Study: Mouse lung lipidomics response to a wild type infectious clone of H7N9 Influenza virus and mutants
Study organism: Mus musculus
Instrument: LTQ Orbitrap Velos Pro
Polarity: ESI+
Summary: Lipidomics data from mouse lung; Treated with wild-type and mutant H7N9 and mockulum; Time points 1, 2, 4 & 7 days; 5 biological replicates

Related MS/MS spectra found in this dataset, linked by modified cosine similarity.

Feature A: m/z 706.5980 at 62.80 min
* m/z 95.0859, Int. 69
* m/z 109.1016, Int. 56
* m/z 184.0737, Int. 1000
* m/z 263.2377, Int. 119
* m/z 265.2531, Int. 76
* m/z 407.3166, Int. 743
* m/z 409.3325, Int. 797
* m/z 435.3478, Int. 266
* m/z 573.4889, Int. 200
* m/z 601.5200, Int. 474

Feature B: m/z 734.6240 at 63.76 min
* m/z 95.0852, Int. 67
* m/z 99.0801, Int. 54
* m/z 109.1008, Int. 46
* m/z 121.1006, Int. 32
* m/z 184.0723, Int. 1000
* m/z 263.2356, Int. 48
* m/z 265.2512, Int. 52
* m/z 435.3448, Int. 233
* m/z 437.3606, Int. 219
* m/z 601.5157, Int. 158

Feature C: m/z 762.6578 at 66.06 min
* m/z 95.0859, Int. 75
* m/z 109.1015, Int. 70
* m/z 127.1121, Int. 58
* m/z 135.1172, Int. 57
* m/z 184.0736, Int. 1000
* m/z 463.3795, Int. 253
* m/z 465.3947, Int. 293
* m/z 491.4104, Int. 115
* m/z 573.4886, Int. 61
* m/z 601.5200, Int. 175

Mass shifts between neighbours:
C - A: 56.0599 (+C4H8)
C - B: 28.0339 (+C2H4)

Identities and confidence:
A: Level 3: TG 40:3 | C43H76O6 | [M+NH4]+. Only the total of carbons and double bonds is known.
C: [M+NH4]+ of TG 44:3, C47H84O6 (rule-based lipid annotation). Only the total of carbons and double bonds is known.
B: triacylglycerol; TG 42:3; C45H80O6; [M+NH4]+. Sum composition; the individual chains are not resolved.
